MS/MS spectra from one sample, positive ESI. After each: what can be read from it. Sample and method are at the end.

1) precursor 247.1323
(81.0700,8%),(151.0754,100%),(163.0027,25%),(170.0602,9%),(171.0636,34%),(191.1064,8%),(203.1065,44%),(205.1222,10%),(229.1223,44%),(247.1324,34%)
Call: Composition C15H19O3+; not identified further. Likely class: Benzopyrans. Estimated probability 1.00. Eluted at 3.5 min.
Fragment ions: 247.1324 = C15H19O3+ precursor; 229.1223 = C15H17O2+; 205.1222 = C13H17O2+; 203.1065 = C13H15O2+; 191.1064 = C12H15O2+; 151.0754 = C9H11O2+; 81.0700 = C6H9+

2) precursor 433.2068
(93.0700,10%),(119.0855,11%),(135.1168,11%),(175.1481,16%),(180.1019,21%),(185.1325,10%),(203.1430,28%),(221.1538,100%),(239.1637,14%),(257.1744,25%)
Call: Ion C20H33O10+, likely [M+H]+ of C20H32O10; structure open. Estimated probability 0.92. Eluted at 3.5 min.
Fragment ions: 257.1744 = C14H25O4+; 239.1637 = C14H23O3+; 221.1538 = C14H21O2+; 203.1430 = C14H19O+; 185.1325 = C14H17+; 175.1481 = C13H19+; 135.1168 = C10H15+; 119.0855 = C9H11+; 93.0700 = C7H9+

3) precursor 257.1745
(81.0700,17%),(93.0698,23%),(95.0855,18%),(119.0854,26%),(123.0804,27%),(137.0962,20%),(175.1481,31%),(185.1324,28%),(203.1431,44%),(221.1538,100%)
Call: Composition C14H25O4+; not identified further. Estimated probability 1.00. Eluted at 3.5 min.
Fragment ions: 221.1538 = C14H21O2+; 203.1431 = C14H19O+; 185.1324 = C14H17+; 175.1481 = C13H19+; 137.0962 = C9H13O+; 123.0804 = C8H11O+; 119.0854 = C9H11+; 95.0855 = C7H11+; 93.0698 = C7H9+; 81.0700 = C6H9+

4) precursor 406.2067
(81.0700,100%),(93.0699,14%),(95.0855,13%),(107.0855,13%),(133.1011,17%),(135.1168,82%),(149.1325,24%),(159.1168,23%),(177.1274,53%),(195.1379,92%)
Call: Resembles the [M+NH4]+ spectrum of 2-[2-[(Z)-pent-2-enyl]-3-[3,4,5-trihydroxy-6-(hydroxymethyl)oxan-2-yl]oxycyclopentyl]acetic acid (CCC=CCC1C(CC(=O)O)CCC1OC1OC(CO)C(O)C(O)C1O, m/z 392.2279); the precursor differs by +O -H2. So [M+NH4]+ of C18H28O9. The formula is firmer than the structure. Eluted at 3.5 min.
Fragment ions: 195.1379 = C12H19O2+; 177.1274 = C12H17O+; 159.1168 = C12H15+; 149.1325 = C11H17+; 135.1168 = C10H15+; 133.1011 = C10H13+; 107.0855 = C8H11+; 95.0855 = C7H11+; 93.0699 = C7H9+; 81.0700 = C6H9+

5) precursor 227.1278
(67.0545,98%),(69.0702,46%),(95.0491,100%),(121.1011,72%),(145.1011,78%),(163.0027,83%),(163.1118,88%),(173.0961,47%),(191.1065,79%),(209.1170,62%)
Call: Composition C12H19O4+; not identified further. Estimated probability 1.00. Eluted at 3.5 min.
Fragment ions: 209.1170 = C12H17O3+; 191.1065 = C12H15O2+; 173.0961 = C12H13O+; 163.1118 = C11H15O+; 145.1011 = C11H13+; 121.1011 = C9H13+; 95.0491 = C6H7O+; 69.0702 = C5H9+; 67.0545 = C5H7+

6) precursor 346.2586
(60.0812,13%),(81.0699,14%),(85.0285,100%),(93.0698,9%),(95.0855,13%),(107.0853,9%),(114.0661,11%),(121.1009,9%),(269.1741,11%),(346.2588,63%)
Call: [M+H]+ of CAR 11:0;O, C18H35NO5 (rule-based lipid annotation). Only the carbons, unsaturation and extra oxygens of the chain are known. Eluted at 3.5 min.
Fragment ions: 346.2588 = C18H36NO5+ precursor; 269.1741 = C15H25O4+; 121.1009 = C9H13+; 107.0853 = C8H11+; 95.0855 = C7H11+; 93.0698 = C7H9+; 85.0285 = C4H5O2+; 81.0699 = C6H9+; 60.0812 = C3H10N+

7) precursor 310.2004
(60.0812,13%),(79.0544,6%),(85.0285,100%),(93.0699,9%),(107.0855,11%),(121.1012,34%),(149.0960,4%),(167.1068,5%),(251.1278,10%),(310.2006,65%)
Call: CAR 10:3, C17H27NO4, [M+H]+; acylcarnitine by its class-specific fragments. Double-bond position and branching are not determined. Eluted at 3.5 min.
Fragment ions: 310.2006 = C17H28NO4+ precursor; 251.1278 = C14H19O4+; 167.1068 = C10H15O2+; 149.0960 = C10H13O+; 121.1012 = C9H13+; 107.0855 = C8H11+; 93.0699 = C7H9+; 85.0285 = C4H5O2+; 79.0544 = C6H7+; 60.0812 = C3H10N+

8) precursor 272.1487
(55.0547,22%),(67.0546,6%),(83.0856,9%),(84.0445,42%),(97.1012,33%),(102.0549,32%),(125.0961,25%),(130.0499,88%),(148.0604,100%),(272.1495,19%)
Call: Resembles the [M+H-H2O]+ spectrum of 3-hydroxylauroyl glutamic acid (CCCCCCCCCC(O)CC(=O)NC(CCC(=O)O)C(=O)O, m/z 328.2118); the precursor differs by -C4H8. That gives C13H22NO5+. Treat the relationship as a lead only. Eluted at 3.5 min.
Fragment ions: 272.1495 = C13H22NO5+ precursor; 148.0604 = C5H10NO4+; 130.0499 = C5H8NO3+; 125.0961 = C8H13O+; 102.0549 = C4H8NO2+; 97.1012 = C7H13+; 84.0445 = C4H6NO+; 83.0856 = C6H11+; 67.0546 = C5H7+; 55.0547 = C4H7+

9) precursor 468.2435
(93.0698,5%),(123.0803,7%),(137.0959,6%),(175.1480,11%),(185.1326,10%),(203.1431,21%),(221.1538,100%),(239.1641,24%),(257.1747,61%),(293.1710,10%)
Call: Ion C20H38NO11+, likely [M+NH4]+ of C20H34O11; structure open. Likely class: Fatty Acyls. Estimated probability 0.98. Eluted at 3.5 min.
Fragment ions: 257.1747 = C14H25O4+; 239.1641 = C14H23O3+; 221.1538 = C14H21O2+; 203.1431 = C14H19O+; 185.1326 = C14H17+; 175.1480 = C13H19+; 137.0959 = C9H13O+; 123.0803 = C8H11O+; 93.0698 = C7H9+

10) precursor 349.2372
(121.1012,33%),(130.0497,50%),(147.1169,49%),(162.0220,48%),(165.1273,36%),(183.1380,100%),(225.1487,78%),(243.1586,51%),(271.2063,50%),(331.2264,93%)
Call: Composition C21H33O4+; not identified further. Estimated probability 1.00. Eluted at 3.5 min.
Fragment ions: 331.2264 = C21H31O3+; 271.2063 = C19H27O+; 243.1586 = C13H23O4+; 225.1487 = C13H21O3+; 183.1380 = C11H19O2+; 165.1273 = C11H17O+; 147.1169 = C11H15+; 121.1012 = C9H13+

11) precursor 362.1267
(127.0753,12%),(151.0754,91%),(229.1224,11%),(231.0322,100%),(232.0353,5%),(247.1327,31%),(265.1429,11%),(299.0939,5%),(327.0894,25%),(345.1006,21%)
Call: Ion C15H24NO7S+, likely [M+NH4]+ of C15H20O7S; structure open. Estimated probability 0.97. Eluted at 3.6 min.
Fragment ions: 345.1006 = C15H21O7S+; 327.0894 = C15H19O6S+; 299.0939 = C14H19O5S+; 265.1429 = C15H21O4+; 231.0322 = C9H11O5S+; 151.0754 = C9H11O2+; 127.0753 = C7H11O2+
Candidates for C15H20O7S [M+NH4]+, with the chance of each: 0.49 gamma-CEHC sulfate, Cc1c(OS(=O)(=O)O)cc2c(c1C)OC(C)(CCC(=O)O)CC2; 0.03 CC1(CCC(=O)O)CCc2cccc(CCOS(=O)(=O)O)c2O1; 0.48 none of these

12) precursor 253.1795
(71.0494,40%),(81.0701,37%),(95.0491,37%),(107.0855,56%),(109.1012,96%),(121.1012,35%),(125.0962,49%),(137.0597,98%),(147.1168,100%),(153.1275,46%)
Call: Composition C15H25O3+; not identified further. Estimated probability 1.00. Eluted at 3.6 min.
Fragment ions: 153.1275 = C10H17O+; 147.1168 = C11H15+; 137.0597 = C8H9O2+; 125.0962 = C8H13O+; 121.1012 = C9H13+; 109.1012 = C8H13+; 107.0855 = C8H11+; 95.0491 = C6H7O+; 81.0701 = C6H9+; 71.0494 = C4H7O+

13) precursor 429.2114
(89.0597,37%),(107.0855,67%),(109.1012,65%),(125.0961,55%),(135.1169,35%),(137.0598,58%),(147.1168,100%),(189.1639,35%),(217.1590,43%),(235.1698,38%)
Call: Composition C21H33O9+; not identified further. Estimated probability 0.93. Eluted at 3.6 min.
Fragment ions: 235.1698 = C15H23O2+; 217.1590 = C15H21O+; 189.1639 = C14H21+; 147.1168 = C11H15+; 137.0598 = C8H9O2+; 135.1169 = C10H15+; 125.0961 = C8H13O+; 109.1012 = C8H13+; 107.0855 = C8H11+; 89.0597 = C4H9O2+

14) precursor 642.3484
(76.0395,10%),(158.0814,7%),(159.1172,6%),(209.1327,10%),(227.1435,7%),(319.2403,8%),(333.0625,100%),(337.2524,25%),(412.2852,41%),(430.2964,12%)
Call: Ion C32H52NO12+, likely [M+H]+ of C32H51NO12; structure open. Likely class: Steroids and steroid derivatives. Estimated probability 0.98. Eluted at 3.6 min.
Fragment ions: 430.2964 = C26H40NO4+; 412.2852 = C26H38NO3+; 337.2524 = C24H33O+; 333.0625 = C19H11NO5+•; 227.1435 = C16H19O+; 209.1327 = C16H17+; 159.1172 = C12H15+; 158.0814 = C7H12NO3+; 76.0395 = C2H6NO2+
Candidates for C32H51NO12 [M+H]+, with the chance of each: 0.43 CC(CCC(=O)NCC(=O)O)C1CCC2C3C(O)CC4CC(OC5OC(C(=O)O)C(O)C(O)C5O)CCC4(C)C3CC(O)C12C; 0.09 CC(CCC(=O)NCC(=O)O)C1CCC2C3CCC4CC(OC5OC(C(=O)O)C(O)C(O)C5O)CC(O)C4(C)C3CC(O)C12C; 0.48 none of these

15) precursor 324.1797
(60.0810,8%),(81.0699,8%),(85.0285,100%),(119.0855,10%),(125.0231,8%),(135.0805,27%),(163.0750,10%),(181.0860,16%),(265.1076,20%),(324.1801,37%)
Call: Composition C17H26NO5+; not identified further. Estimated probability 0.94. Eluted at 3.6 min.
Fragment ions: 324.1801 = C17H26NO5+ precursor; 265.1076 = C14H17O5+; 181.0860 = C10H13O3+; 163.0750 = C10H11O2+; 135.0805 = C9H11O+; 125.0231 = C6H5O3+; 119.0855 = C9H11+; 85.0285 = C4H5O2+; 81.0699 = C6H9+; 60.0810 = C3H10N+

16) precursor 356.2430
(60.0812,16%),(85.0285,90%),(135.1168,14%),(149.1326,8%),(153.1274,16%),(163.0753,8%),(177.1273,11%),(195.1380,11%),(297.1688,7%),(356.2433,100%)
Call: Level 3: CAR 12:2;O | C19H33NO5 | [M+H]+. Only the carbons, unsaturation and extra oxygens of the chain are known. Eluted at 3.6 min.
Fragment ions: 356.2433 = C19H34NO5+ precursor; 297.1688 = C16H25O5+; 195.1380 = C12H19O2+; 177.1273 = C12H17O+; 163.0753 = C10H11O2+; 153.1274 = C10H17O+; 149.1326 = C11H17+; 135.1168 = C10H15+; 85.0285 = C4H5O2+; 60.0812 = C3H10N+

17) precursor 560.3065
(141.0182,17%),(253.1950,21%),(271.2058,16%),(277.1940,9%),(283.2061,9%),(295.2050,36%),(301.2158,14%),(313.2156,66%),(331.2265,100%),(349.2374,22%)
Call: Ion C27H46NO11+, likely [M+NH4]+ of C27H42O11; structure open. Likely class: Steroids and steroid derivatives. Estimated probability 0.92. Eluted at 3.6 min.
Fragment ions: 349.2374 = C21H33O4+; 331.2265 = C21H31O3+; 301.2158 = C20H29O2+; 295.2050 = C21H27O+; 283.2061 = C20H27O+; 277.1940 = C21H25+; 271.2058 = C19H27O+; 253.1950 = C19H25+; 141.0182 = C6H5O4+
Candidates for C27H42O11 [M+NH4]+, with the chance of each: 0.12 CC12CCC(OC3OC(C(=O)O)C(O)C(O)C3O)CC1CCC1C2C(O)CC2(C)C1CCC2(O)C(=O)CO; 0.09 Cortolone-3-glucuronide, CC12CC(OC3OC(C(=O)O)C(O)C(O)C3O)CCC1CCC1C2C(=O)CC2(C)C1CCC2(O)C(O)CO; 0.79 none of these

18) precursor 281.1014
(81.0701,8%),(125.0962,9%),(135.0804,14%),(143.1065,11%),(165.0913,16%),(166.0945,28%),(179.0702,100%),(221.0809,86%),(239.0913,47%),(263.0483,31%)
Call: Composition C14H17O6+; not identified further. Estimated probability 0.91. Eluted at 3.6 min.
Fragment ions: 239.0913 = C12H15O5+; 221.0809 = C12H13O4+; 179.0702 = C10H11O3+; 165.0913 = C10H13O2+; 135.0804 = C9H11O+; 125.0962 = C8H13O+; 81.0701 = C6H9+

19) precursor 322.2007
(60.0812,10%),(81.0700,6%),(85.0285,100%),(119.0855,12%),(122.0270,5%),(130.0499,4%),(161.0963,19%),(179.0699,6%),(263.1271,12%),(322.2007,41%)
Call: Composition C18H28NO4+; not identified further. Likely class: Fatty Acyls. Estimated probability 1.00. Eluted at 3.6 min.
Fragment ions: 322.2007 = C18H28NO4+ precursor; 263.1271 = C15H19O4+; 179.0699 = C10H11O3+; 161.0963 = C11H13O+; 130.0499 = C5H8NO3+; 119.0855 = C9H11+; 85.0285 = C4H5O2+; 81.0700 = C6H9+; 60.0812 = C3H10N+

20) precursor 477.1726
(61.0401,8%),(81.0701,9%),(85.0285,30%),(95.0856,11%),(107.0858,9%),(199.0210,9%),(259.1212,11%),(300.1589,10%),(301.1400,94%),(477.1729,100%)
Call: Ion C22H30NaO10+, likely [M+Na]+ of C22H30O10; structure open. Estimated probability 0.97. Eluted at 3.6 min.
Fragment ions: 477.1729 = C22H30NaO10+ precursor; 301.1400 = C16H22NaO4+; 199.0210 = C6H8NaO6+; 107.0858 = C8H11+; 95.0856 = C7H11+; 85.0285 = C4H5O2+; 81.0701 = C6H9+

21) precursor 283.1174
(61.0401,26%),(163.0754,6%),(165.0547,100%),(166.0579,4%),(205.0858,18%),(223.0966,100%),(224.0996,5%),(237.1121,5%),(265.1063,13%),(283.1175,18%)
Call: Ion C14H19O6+, likely [M+H]+ of C14H18O6; structure open. Estimated probability 0.82. Eluted at 3.7 min.
Fragment ions: 283.1175 = C14H19O6+ precursor; 265.1063 = C14H17O5+; 237.1121 = C13H17O4+; 223.0966 = C12H15O4+; 205.0858 = C12H13O3+; 165.0547 = C9H9O3+; 163.0754 = C10H11O2+
Candidates for C14H18O6 [M+H]+, with the chance of each: 0.11 3-carboxy-4-methyl-5-(4-oxopentyl)-2-furanpropanoic acid, CC(=O)CCCc1oc(CCC(=O)O)c(C(=O)O)c1C; 0.89 none of these

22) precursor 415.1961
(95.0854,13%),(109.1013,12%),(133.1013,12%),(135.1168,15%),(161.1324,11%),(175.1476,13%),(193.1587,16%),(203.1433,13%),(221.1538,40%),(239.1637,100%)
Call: Composition C20H31O9+; not identified further. Estimated probability 1.00. Eluted at 3.7 min.
Fragment ions: 239.1637 = C14H23O3+; 221.1538 = C14H21O2+; 203.1433 = C14H19O+; 193.1587 = C13H21O+; 175.1476 = C13H19+; 161.1324 = C12H17+; 135.1168 = C10H15+; 133.1013 = C10H13+; 109.1013 = C8H13+; 95.0854 = C7H11+

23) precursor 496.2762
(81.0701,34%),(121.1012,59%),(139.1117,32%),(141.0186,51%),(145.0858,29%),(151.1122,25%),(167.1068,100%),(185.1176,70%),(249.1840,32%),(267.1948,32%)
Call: Ion C22H42NO11+, likely [M+NH4]+ of C22H38O11; structure open. Estimated probability 0.95. Eluted at 3.7 min.
Fragment ions: 267.1948 = C16H27O3+; 249.1840 = C16H25O2+; 185.1176 = C10H17O3+; 167.1068 = C10H15O2+; 151.1122 = C10H15O+; 145.0858 = C7H13O3+; 141.0186 = C6H5O4+; 139.1117 = C9H15O+; 121.1012 = C9H13+; 81.0701 = C6H9+

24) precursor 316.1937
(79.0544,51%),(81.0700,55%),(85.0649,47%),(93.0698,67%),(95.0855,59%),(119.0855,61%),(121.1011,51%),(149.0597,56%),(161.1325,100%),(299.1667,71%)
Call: Ion formula probably C16H30NO3S+. Estimated probability 0.78. Eluted at 3.7 min.
Fragment ions: 299.1667 = C16H27O3S+; 161.1325 = C12H17+; 149.0597 = C9H9O2+; 121.1011 = C9H13+; 119.0855 = C9H11+; 95.0855 = C7H11+; 93.0698 = C7H9+; 85.0649 = C5H9O+; 81.0700 = C6H9+; 79.0544 = C6H7+

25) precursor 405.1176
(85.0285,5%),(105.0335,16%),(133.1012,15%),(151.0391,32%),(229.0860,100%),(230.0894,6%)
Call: Ion C20H21O9+, likely [M+H]+ of C20H20O9; structure open. Estimated probability 0.98. Eluted at 3.7 min.
Fragment ions: 229.0860 = C14H13O3+; 151.0391 = C8H7O3+; 133.1012 = C10H13+; 105.0335 = C7H5O+; 85.0285 = C4H5O2+
Candidates for C20H20O9 [M+H]+, with the chance of each: 0.20 COc1ccc(C(=O)c2ccccc2)c(OC2OC(C(=O)O)C(O)C(O)C2O)c1 (in silico); 0.80 none of these

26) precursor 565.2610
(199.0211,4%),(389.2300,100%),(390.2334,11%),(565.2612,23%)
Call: Ion C27H42NaO11+, likely [M+Na]+ of C27H42O11; structure open. Likely class: Steroids and steroid derivatives. Estimated probability 0.99. Eluted at 3.7 min.
Fragment ions: 565.2612 = C27H42NaO11+ precursor; 389.2300 = C21H34NaO5+; 199.0211 = C6H8NaO6+
Candidates for C27H42O11 [M+Na]+, with the chance of each: 0.21 Cortolone-3-glucuronide, CC12CC(OC3OC(C(=O)O)C(O)C(O)C3O)CCC1CCC1C2C(=O)CC2(C)C1CCC2(O)C(O)CO; 0.11 CC12CCC(O)CC1CCC1C2C(O)CC2(C)C1CCC2(O)C(=O)COC1OC(C(=O)O)C(O)C(O)C1O; 0.08 CC12CCC(OC3OC(C(=O)O)C(O)C(O)C3O)CC1CCC1C2C(O)CC2(C)C1CCC2(O)C(=O)CO; 0.05 CC12CC(=O)C(OC3OC(C(=O)O)C(O)C(O)C3O)CC1CCC1C2C(O)CC2(C)C1CCC2(O)CCO; 0.55 none of these

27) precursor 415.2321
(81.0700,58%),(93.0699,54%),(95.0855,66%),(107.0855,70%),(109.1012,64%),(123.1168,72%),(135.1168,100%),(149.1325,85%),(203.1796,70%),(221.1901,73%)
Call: Composition C21H35O8+; not identified further. Estimated probability 0.99. Eluted at 3.7 min.
Fragment ions: 221.1901 = C15H25O+; 203.1796 = C15H23+; 149.1325 = C11H17+; 135.1168 = C10H15+; 123.1168 = C9H15+; 109.1012 = C8H13+; 107.0855 = C8H11+; 95.0855 = C7H11+; 93.0699 = C7H9+; 81.0700 = C6H9+

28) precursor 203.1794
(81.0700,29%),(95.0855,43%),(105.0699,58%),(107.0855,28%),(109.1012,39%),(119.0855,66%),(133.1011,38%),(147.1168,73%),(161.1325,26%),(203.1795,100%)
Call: Composition C15H23+; not identified further. Estimated probability 1.00. May be an in-source fragment of scan 27. Eluted at 3.7 min.
Fragment ions: 203.1795 = C15H23+ precursor; 161.1325 = C12H17+; 147.1168 = C11H15+; 133.1011 = C10H13+; 119.0855 = C9H11+; 109.1012 = C8H13+; 107.0855 = C8H11+; 105.0699 = C8H9+; 95.0855 = C7H11+; 81.0700 = C6H9+

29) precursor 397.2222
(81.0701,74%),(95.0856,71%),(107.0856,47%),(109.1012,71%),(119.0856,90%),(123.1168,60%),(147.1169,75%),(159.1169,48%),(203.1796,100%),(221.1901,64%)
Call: Composition C21H33O7+; not identified further. Estimated probability 1.00. Eluted at 3.7 min.
Fragment ions: 221.1901 = C15H25O+; 203.1796 = C15H23+; 159.1169 = C12H15+; 147.1169 = C11H15+; 123.1168 = C9H15+; 119.0856 = C9H11+; 109.1012 = C8H13+; 107.0856 = C8H11+; 95.0856 = C7H11+; 81.0701 = C6H9+

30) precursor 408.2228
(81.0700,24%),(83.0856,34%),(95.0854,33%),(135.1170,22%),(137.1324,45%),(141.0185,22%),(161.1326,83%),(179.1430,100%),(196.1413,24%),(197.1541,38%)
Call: Ion C18H34NO9+, likely [M+NH4]+ of C18H30O9; structure open. Estimated probability 0.94. Eluted at 3.7 min.
Fragment ions: 197.1541 = C12H21O2+; 179.1430 = C12H19O+; 161.1326 = C12H17+; 141.0185 = C6H5O4+; 137.1324 = C10H17+; 135.1170 = C10H15+; 95.0854 = C7H11+; 83.0856 = C6H11+; 81.0700 = C6H9+

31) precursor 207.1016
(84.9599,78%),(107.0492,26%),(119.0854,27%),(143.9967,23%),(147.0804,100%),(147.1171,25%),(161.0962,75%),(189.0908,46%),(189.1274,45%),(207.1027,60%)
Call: Composition C12H15O3+; not identified further. Estimated probability 1.00. Eluted at 3.7 min.
Fragment ions: 207.1027 = C12H15O3+ precursor; 189.0908 = C12H13O2+; 161.0962 = C11H13O+; 147.0804 = C10H11O+; 119.0854 = C9H11+; 107.0492 = C7H7O+

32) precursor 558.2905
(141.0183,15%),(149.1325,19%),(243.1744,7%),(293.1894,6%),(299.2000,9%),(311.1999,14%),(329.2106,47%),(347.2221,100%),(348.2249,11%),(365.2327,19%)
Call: Ion C27H44NO11+, likely [M+NH4]+ of C27H40O11; structure open. Likely class: Steroids and steroid derivatives. Estimated probability 0.95. Eluted at 3.7 min.
Fragment ions: 365.2327 = C21H33O5+; 347.2221 = C21H31O4+; 329.2106 = C21H29O3+; 299.2000 = C20H27O2+; 293.1894 = C21H25O+; 243.1744 = C17H23O+; 149.1325 = C11H17+; 141.0183 = C6H5O4+
Candidates for C27H40O11 [M+NH4]+, with the chance of each: 0.30 CC12CCC(OC3OC(C(=O)O)C(O)C(O)C3O)CC1CCC1C2C(=O)CC2(C)C1CCC2(O)C(=O)CO; 0.19 CC12CCC(O)CC1CCC1C2C(=O)CC2(C)C1CCC2(O)C(=O)COC1OC(C(=O)O)C(O)C(O)C1O; 0.51 none of these

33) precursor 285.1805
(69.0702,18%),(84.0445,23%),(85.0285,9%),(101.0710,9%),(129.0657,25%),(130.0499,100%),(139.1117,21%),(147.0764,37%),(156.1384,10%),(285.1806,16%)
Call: Composition C14H25N2O4+; not identified further. Likely class: Carboxylic acids and derivatives. Estimated probability 1.00. Eluted at 3.7 min.
Fragment ions: 285.1806 = C14H25N2O4+ precursor; 156.1384 = C9H18NO+; 147.0764 = C5H11N2O3+; 139.1117 = C9H15O+; 130.0499 = C5H8NO3+; 129.0657 = C5H9N2O2+; 101.0710 = C4H9N2O+; 85.0285 = C4H5O2+; 84.0445 = C4H6NO+; 69.0702 = C5H9+

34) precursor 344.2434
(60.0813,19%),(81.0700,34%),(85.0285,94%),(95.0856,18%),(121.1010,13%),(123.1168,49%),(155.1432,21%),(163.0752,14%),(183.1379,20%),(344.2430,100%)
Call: Lipid: CAR 11:1;O (C18H33NO5, [M+H]+). The places of the oxygens and of any double bond are not determined. Eluted at 3.8 min.
Fragment ions: 344.2430 = C18H34NO5+ precursor; 183.1379 = C11H19O2+; 163.0752 = C10H11O2+; 155.1432 = C10H19O+; 123.1168 = C9H15+; 121.1010 = C9H13+; 95.0856 = C7H11+; 85.0285 = C4H5O2+; 81.0700 = C6H9+; 60.0813 = C3H10N+

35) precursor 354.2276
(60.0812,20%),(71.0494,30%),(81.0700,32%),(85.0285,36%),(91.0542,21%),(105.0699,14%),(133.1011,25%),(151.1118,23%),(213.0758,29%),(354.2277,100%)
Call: Lipid: CAR 12:3;O (C19H31NO5, [M+H]+). Only the carbons, unsaturation and extra oxygens of the chain are known. Eluted at 3.8 min.
Fragment ions: 354.2277 = C19H32NO5+ precursor; 213.0758 = C10H13O5+; 151.1118 = C10H15O+; 133.1011 = C10H13+; 105.0699 = C8H9+; 91.0542 = C7H7+; 85.0285 = C4H5O2+; 81.0700 = C6H9+; 71.0494 = C4H7O+; 60.0812 = C3H10N+

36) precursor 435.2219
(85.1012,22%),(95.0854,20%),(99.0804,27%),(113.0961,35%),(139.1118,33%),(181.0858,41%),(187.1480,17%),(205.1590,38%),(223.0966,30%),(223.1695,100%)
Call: Ion formula probably C20H35O10+. Estimated probability 0.84. Eluted at 3.8 min.
Fragment ions: 223.1695 = C14H23O2+; 223.0966 = C12H15O4+; 205.1590 = C14H21O+; 187.1480 = C14H19+; 181.0858 = C10H13O3+; 139.1118 = C9H15O+; 113.0961 = C7H13O+; 99.0804 = C6H11O+; 95.0854 = C7H11+; 85.1012 = C6H13+

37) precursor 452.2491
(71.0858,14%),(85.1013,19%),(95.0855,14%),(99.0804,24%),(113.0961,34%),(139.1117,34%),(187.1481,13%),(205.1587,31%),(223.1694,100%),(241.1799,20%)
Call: Ion C20H38NO10+, likely [M+NH4]+ of C20H34O10; structure open. Estimated probability 0.95. Eluted at 3.8 min.
Fragment ions: 241.1799 = C14H25O3+; 223.1694 = C14H23O2+; 205.1587 = C14H21O+; 187.1481 = C14H19+; 139.1117 = C9H15O+; 113.0961 = C7H13O+; 99.0804 = C6H11O+; 95.0855 = C7H11+; 85.1013 = C6H13+; 71.0858 = C5H11+

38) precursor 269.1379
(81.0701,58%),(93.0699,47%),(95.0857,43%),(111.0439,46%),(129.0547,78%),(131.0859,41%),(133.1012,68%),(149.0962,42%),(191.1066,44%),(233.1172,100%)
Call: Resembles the [M+H]+ spectrum of Verrucarol (CC1=CC2OC3CC(O)C(C)(C2(CO)CC1)C31CO1, m/z 267.1591); the precursor differs by +O -CH2. So [M+H]+ of C14H20O5. The formula is firmer than the structure. Eluted at 3.8 min.
Fragment ions: 233.1172 = C14H17O3+; 191.1066 = C12H15O2+; 149.0962 = C10H13O+; 133.1012 = C10H13+; 131.0859 = C10H11+; 129.0547 = C6H9O3+; 111.0439 = C6H7O2+; 95.0857 = C7H11+; 93.0699 = C7H9+; 81.0701 = C6H9+

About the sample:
Species: Homo sapiens
Mass spectrometer: Q Exactive
Study design: Urine metabolomics of children and adolescents comparing healthy participants with those with type 1 diabetes. Untargeted LC-MS/MS profiling of urine samples, with solvent blanks, washes and standard mixes as controls.
Preparation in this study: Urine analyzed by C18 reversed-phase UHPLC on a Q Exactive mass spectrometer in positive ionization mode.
Sample metadata: clinical group: healthy; material: urine; method: C18 RP-UHPLC positive mode, Q Exactive
Study: SEED Grants - - Urine
